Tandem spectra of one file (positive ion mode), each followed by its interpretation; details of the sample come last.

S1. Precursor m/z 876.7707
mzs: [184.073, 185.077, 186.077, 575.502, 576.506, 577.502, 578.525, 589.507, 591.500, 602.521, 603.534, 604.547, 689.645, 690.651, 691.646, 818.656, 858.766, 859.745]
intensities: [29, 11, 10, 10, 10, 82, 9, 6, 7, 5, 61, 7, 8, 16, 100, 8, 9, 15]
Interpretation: Not annotated. Retention time: 570 s.

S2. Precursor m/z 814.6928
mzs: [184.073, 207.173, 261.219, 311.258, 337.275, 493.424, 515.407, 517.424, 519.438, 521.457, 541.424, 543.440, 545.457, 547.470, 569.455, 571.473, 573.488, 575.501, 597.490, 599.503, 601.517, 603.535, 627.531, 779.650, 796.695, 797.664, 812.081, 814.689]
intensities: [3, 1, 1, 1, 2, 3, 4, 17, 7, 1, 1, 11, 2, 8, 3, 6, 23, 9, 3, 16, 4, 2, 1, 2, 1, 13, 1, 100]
label: [null, null, null, "C19H35O3+", "C21H37O3+", "C31H57O4+", "C33H55O4+", "C33H57O4+", "C33H59O4+", "C33H61O4+", "C35H57O4+", "C35H59O4+", "C35H61O4+", "C35H63O4+", "C37H61O4+", "C37H63O4+", "C37H65O4+", "C37H67O4+", null, "C39H67O4+", "C39H69O4+", "C39H71O4+", "C41H71O4+", "C51H87O5+ (loss of H2O + NH3)", null, "C51H89O6+ (loss of NH3)", null, "C51H92NO6+ (precursor)"]
Interpretation: triacylglycerol; TG 48:5; C51H88O6; [M+NH4]+. Retention time: 572 s.

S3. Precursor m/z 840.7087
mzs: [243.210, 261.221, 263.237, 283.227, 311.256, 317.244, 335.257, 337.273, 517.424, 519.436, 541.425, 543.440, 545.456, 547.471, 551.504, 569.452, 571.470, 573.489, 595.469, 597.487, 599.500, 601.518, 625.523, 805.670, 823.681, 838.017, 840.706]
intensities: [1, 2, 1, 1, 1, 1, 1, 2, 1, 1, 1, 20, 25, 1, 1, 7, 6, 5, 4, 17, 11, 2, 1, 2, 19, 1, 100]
label: [null, "C18H29O+", null, null, null, null, null, "C21H37O3+", null, null, "C35H57O4+", "C35H59O4+", "C35H61O4+", "C35H63O4+", null, "C37H61O4+", "C37H63O4+", "C37H65O4+", "C39H63O4+", "C39H65O4+", "C39H67O4+", "C39H69O4+", null, "C53H89O5+ (loss of H2O + NH3)", "C53H91O6+ (loss of NH3)", null, "C53H94NO6+ (precursor)"]
Interpretation: Level 3: TG 50:6 | C53H90O6 | [M+NH4]+. Only the total of carbons and double bonds is known. Retention time: 572 s.

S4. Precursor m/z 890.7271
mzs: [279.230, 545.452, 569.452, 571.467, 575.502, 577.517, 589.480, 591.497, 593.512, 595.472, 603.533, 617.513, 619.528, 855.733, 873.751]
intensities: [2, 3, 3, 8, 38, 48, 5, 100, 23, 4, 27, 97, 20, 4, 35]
label: [null, null, null, "C37H63O4+", "C37H67O4+", "C37H69O4+", "C37H65O5+", "C37H67O5+", "C37H69O5+", "C39H63O4+", "C39H71O4+", "C39H69O5+", "C39H71O5+", null, null]
Interpretation: Ion formula probably C57H96NO6+. Retention time: 572 s.

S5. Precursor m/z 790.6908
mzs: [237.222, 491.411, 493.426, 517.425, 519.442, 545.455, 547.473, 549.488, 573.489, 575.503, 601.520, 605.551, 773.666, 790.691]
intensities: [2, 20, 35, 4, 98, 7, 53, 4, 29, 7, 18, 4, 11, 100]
label: [null, "C31H55O4+", "C31H57O4+", null, "C33H59O4+", "C35H61O4+", "C35H63O4+", "C35H65O4+", "C37H65O4+", "C37H67O4+", "C39H69O4+", "C39H73O4+", "C49H89O6+ (loss of NH3)", "C49H92NO6+ (precursor)"]
Interpretation: Lipid: TG 46:3 (C49H88O6, [M+NH4]+). Retention time: 574 s.

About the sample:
Organism: Mus musculus
This injection: time: 16 weeks of age; strain: C57BL/6; material: sciatic nerve; treatment: high-fat diet
Title: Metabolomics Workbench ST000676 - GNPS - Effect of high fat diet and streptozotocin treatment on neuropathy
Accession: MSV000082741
